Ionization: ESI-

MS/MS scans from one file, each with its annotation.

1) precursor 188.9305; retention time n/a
188.930(100)(C4H2BrN2O2- precursor) 78.919(18)(Br- (loss of C4H2N2O2)) 143.865(11) 132.918(8) 61.988(2) 59.013(2) 107.050(2) 100.953(1) 69.945(1) 161.876(1)
Annotation: The ion is C4H2BrN2O2-. (p = 0.99)

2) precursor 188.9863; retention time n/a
109.029(100)(C6H5O2- (loss of SO3)) 188.986(21)(C6H5O5S- precursor) 79.957(9) 127.076(5) 132.918(3) 78.919(2) 99.081(2) 143.865(2) 69.993(1)
Annotation: Likely formula C6H6O5S ([M-H]-, ion C6H5O5S-). (p = 0.99).
Chance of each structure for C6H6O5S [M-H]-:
Pyrocatechol sulfate, O=S(=O)(O)Oc1ccccc1O 33%
Quinol sulfate, O=S(=O)(O)Oc1ccc(O)cc1 5%
not listed 62%

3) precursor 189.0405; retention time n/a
129.019(100)(C5H5O4- (loss of C2H4O2)) 99.009(31)(C4H3O3- (loss of C3H6O3)) 189.040(19)(C7H9O6- precursor) 174.017(18)(C6H6O6-•) 144.898(7) 73.029(5)(C3H5O2- (loss of C4H4O4)) 78.919(5) 174.794(5) 113.996(5)
Annotation: The ion is C7H9O6-. (p = 1.00)

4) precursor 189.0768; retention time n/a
129.056(100)(C6H9O3- (loss of C2H4O2)) 127.076(62)(C7H11O2- (loss of CH2O3)) 59.013(23)(C2H3O2- (loss of C6H10O3)) 189.077(10)(C8H13O5- precursor) 83.050(10)(C5H7O- (loss of C3H6O4)) 111.045(9)(C6H7O2- (loss of C2H6O3)) 109.029(6)(C6H5O2- (loss of C2H8O3)) 171.066(5)(C8H11O4- (loss of H2O)) 102.949(4) 143.865(4)
Annotation: The ion is C8H13O5-. (p = 1.00)

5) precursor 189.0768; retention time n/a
109.029(100)(C6H5O2- (loss of C2H8O3)) 127.076(69)(C7H11O2- (loss of CH2O3)) 99.081(27)(C6H11O- (loss of C2H2O4)) 189.077(17)(C8H13O5- precursor) 79.957(9) 171.067(7)(C8H11O4- (loss of H2O)) 143.865(6) 78.919(5) 132.918(4) 109.066(4)
Annotation: Likely formula C8H14O5 ([M-H]-, ion C8H13O5-). (p = 0.98)

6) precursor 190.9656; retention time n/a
111.009(100)(C5H3O3- (loss of SO3)) 83.014(21)(C4H3O2- (loss of CO4S)) 102.949(14) 190.965(12)(C5H3O6S- precursor) 87.009(10)(C3H3O3- (loss of C2O3S)) 85.029(7) 79.957(4) 55.018(3) 69.889(3) 162.971(2)
Annotation: Likely formula C5H4O6S ([M-H]-, ion C5H3O6S-). (p = 0.96)

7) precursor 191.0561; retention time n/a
191.056(100)(C7H11O6- precursor) 85.029(25)(C4H5O2- (loss of C3H6O4)) 87.009(9)(C3H3O3- (loss of C4H8O3)) 111.009(9) 93.035(7)(C6H5O- (loss of CH6O5)) 127.040(5)(C6H7O3- (loss of CH2O2 + H2O)) 59.013(3)(C2H3O2- acetate or sugar cross-ring ion) 111.045(2)(C6H7O2- (loss of CH4O4)) 173.045(2)(C7H9O5- (loss of H2O)) 71.014(1)(C3H3O2- (loss of C4H8O4))
Annotation: [M-H]- of Quinic acid (C7H12O6); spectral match. O=C(O)C1(O)CC(O)C(O)C(O)C1 Isomers are not excluded.

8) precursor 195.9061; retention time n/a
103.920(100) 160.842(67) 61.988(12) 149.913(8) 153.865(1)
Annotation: No confident match or formula.

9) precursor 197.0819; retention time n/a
153.092(100)(C9H13O2- (loss of CO2)) 162.839(64) 197.082(54)(C10H13O4- precursor) 135.081(35)(C9H11O- (loss of CH2O3)) 112.956(32) 140.951(22) 160.842(21) 111.045(21)(C6H7O2- (loss of C4H6O2)) 96.961(19) 59.013(14)(C2H3O2- (loss of C8H10O2))
Annotation: Likely formula C10H14O4 ([M-H]-, ion C10H13O4-). (p = 0.91)

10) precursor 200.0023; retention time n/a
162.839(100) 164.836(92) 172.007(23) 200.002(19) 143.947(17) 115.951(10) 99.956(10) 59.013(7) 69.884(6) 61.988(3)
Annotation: Unknown.

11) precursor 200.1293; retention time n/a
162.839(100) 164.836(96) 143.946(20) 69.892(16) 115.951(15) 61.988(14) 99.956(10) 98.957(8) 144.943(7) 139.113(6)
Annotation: Not annotated.

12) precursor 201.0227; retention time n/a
121.066(100)(C8H9O- (loss of SO3)) 201.022(33)(C8H9O4S- precursor) 79.957(29) 164.836(24) 144.943(10) 116.948(7) 100.953(6) 166.833(5) 80.965(2) 163.840(1)
Annotation: Likely formula C8H10O4S ([M-H]-, ion C8H9O4S-). (p = 0.99).
Chance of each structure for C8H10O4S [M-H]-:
4-ethylphenyl hydrogen sulfate, CCc1ccc(OS(=O)(=O)O)cc1 9%
2,4-dimethylphenyl hydrogen sulfate, Cc1ccc(OS(=O)(=O)O)c(C)c1 7%
(3,4-dimethylphenyl) hydrogen sulfate, Cc1ccc(OS(=O)(=O)O)cc1C (in silico) 6%
2,5-dimethylphenyl hydrogen sulfate, Cc1ccc(C)c(OS(=O)(=O)O)c1 5%
not listed 73%

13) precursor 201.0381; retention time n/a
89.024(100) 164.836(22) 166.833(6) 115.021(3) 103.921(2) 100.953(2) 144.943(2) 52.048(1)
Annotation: No confident match or formula.

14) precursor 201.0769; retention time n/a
139.076(100)(C8H11O2- (loss of CH2O3)) 129.056(71)(C6H9O3- (loss of C3H4O2)) 59.013(70)(C2H3O2- (loss of C7H10O3)) 164.836(63) 99.009(50)(C4H3O3- (loss of C5H10O2)) 183.066(47)(C9H11O4- (loss of H2O)) 111.045(45)(C6H7O2- (loss of C3H6O3)) 201.076(33)(C9H13O5- precursor) 141.056(27)(C7H9O3- (loss of C2H4O2)) 83.050(25)(C5H7O- (loss of C4H6O4))
Annotation: The ion is C9H13O5-. (p = 1.00)

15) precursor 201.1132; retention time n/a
139.113(100)(C9H15O- (loss of CH2O3)) 201.113(56)(C10H17O4- precursor) 183.103(39)(C10H15O3- (loss of H2O)) 140.116(8) 164.836(7) 57.034(5)(C3H5O- (loss of C7H12O3)) 111.081(5)(C7H11O- (loss of C3H6O3)) 184.106(4) 144.943(3) 166.833(2)
Annotation: Sebacic acid, C10H18O4, [M-H]-, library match (level 2). SMILES O=C(O)CCCCCCCCC(=O)O Shorthand FA 10:1;O2.

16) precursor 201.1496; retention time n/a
59.013(100)(C2H3O2- (loss of C9H18O)) 164.836(2) 189.112(2) 102.925(1) 84.991(1)
Annotation: Likely formula C11H22O3 ([M-H]-, ion C11H21O3-). (p = 0.90).
Chance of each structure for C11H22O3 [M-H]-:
3S-hydroxy-undecanoic acid, CCCCCCCCC(O)CC(=O)O 14%
not listed 86%

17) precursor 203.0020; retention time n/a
123.045(100)(C7H7O2- (loss of SO3)) 108.022(58)(C6H4O2-•) 79.957(45) 203.002(32)(C7H7O5S- precursor) 192.929(7) 174.919(2) 123.878(2)
Annotation: Likely formula C7H8O5S ([M-H]-, ion C7H7O5S-). (p = 0.96).
Chance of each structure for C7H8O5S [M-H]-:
2-Methoxyphenol sulfate, COc1ccccc1OS(=O)(=O)O 26%
3-Methoxyphenol sulfate, COc1cccc(OS(=O)(=O)O)c1 7%
not listed 67%

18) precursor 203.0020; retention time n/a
123.045(100)(C7H7O2- (loss of SO3)) 203.002(28)(C7H7O5S- precursor) 79.957(20) 80.965(4)(HO3S- (loss of C7H6O2)) 192.929(3) 59.013(3)
Annotation: Likely formula C7H8O5S ([M-H]-, ion C7H7O5S-). (p = 1.00)

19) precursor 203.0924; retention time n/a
143.071(100)(C7H11O3- (loss of C2H4O2)) 59.013(55)(C2H3O2- (loss of C7H12O3)) 141.092(37)(C8H13O2- (loss of CH2O3)) 116.050(32) 74.024(19) 125.061(11)(C7H9O2- (loss of C2H6O3)) 142.066(11) 97.066(11)(C6H9O- (loss of C3H6O4)) 99.081(6)(C6H11O- (loss of C3H4O4)) 123.045(4)(C7H7O2- (loss of C2H8O3))
Annotation: The ion is C9H15O5-. (p = 1.00)

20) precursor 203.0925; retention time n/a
141.092(100)(C8H13O2- (loss of CH2O3)) 203.093(66)(C9H15O5- precursor) 113.097(41)(C7H13O- (loss of C2H2O4)) 192.929(34) 185.081(28)(C9H13O4- (loss of H2O)) 71.050(28)(C4H7O- (loss of C5H8O4)) 123.081(19)(C8H11O- (loss of CH4O4)) 85.066(16)(C5H9O- (loss of C4H6O4)) 174.919(15) 116.051(11)
Annotation: Likely formula C9H16O5 ([M-H]-, ion C9H15O5-). (p = 0.98).
Chance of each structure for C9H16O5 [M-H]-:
5-hydroxynonanedioic acid, O=C(O)CCCC(O)CCCC(=O)O (in silico) 9%
4-hydroxynonanedioic acid, O=C(O)CCCCC(O)CCC(=O)O 3%
not listed 88%

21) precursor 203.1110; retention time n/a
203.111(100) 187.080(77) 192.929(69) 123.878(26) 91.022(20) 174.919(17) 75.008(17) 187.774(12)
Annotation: Unassigned.

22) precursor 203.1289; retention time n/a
59.013(100)(C2H3O2- (loss of C8H16O2)) 123.045(47)(C7H7O2- (loss of C3H12O2)) 203.130(43)(C10H19O4- precursor) 192.928(22) 108.022(14) 123.877(5) 143.108(5)(C8H15O2- (loss of C2H4O2)) 166.833(4) 55.929(4) 71.050(4)
Annotation: The ion is C10H19O4-. (p = 0.98)

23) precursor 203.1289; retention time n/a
123.045(100)(C7H7O2- (loss of C3H12O2)) 192.928(35) 166.833(31) 203.128(28)(C10H19O4- precursor) 59.013(27)(C2H3O2- (loss of C8H16O2)) 127.113(23)(C8H15O- (loss of C2H4O3)) 98.954(18) 185.118(15)(C10H17O3- (loss of H2O)) 76.978(15) 197.068(13)
Annotation: The ion is C10H19O4-. (p = 0.94)

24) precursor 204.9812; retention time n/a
125.024(100)(C6H5O3- (loss of SO3)) 125.873(74) 204.981(29)(C6H5O6S- precursor) 160.842(13) 161.850(11) 79.957(8) 157.863(4) 123.008(4) 176.910(3) 176.896(3)
Annotation: Likely formula C6H6O6S ([M-H]-, ion C6H5O6S-). (p = 0.98)

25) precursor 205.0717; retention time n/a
59.013(100)(C2H3O2- (loss of C6H10O4)) 145.051(73)(C6H9O4- (loss of C2H4O2)) 125.024(33)(C6H5O3- (loss of C2H8O3)) 143.071(32)(C7H11O3- (loss of CH2O3)) 187.061(9)(C8H11O5- (loss of H2O)) 205.071(7)(C8H13O6- precursor) 85.029(6)(C4H5O2- (loss of C4H8O4)) 152.872(5)
Annotation: The ion is C8H13O6-. (p = 1.00)

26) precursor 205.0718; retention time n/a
125.024(100)(C6H5O3- (loss of C2H8O3)) 113.024(70)(C5H5O3- (loss of C3H8O3)) 69.034(54)(C4H5O- (loss of C4H8O5)) 131.035(30)(C5H7O4- (loss of C3H6O2)) 125.061(10)(C7H9O2- (loss of CH4O4)) 59.013(9)(C2H3O2- (loss of C6H10O4)) 87.045(8)(C4H7O2- (loss of C4H6O4)) 125.873(5) 123.008(5) 79.957(3)
Annotation: The ion is C8H13O6-. (p = 1.00)

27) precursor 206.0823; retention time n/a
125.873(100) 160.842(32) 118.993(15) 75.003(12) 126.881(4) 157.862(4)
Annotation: Not annotated.

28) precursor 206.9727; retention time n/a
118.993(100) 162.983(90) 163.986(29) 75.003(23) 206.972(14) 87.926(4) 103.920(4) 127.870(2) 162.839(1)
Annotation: No annotation.

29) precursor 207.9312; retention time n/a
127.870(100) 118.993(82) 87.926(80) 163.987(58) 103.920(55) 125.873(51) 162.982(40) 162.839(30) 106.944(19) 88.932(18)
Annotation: Unknown.

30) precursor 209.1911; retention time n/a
209.191(100)(C14H25O- precursor) 167.144(13)(C11H19O- (loss of C3H6)) 127.870(4) 83.050(2)(C5H7O- (loss of C9H18)) 129.867(1) 164.836(1) 85.066(1)(C5H9O- (loss of C9H16)) 96.959(1) 182.193(1) 78.109(1)
Annotation: Likely formula C14H26O ([M-H]-, ion C14H25O-). (p = 0.92)
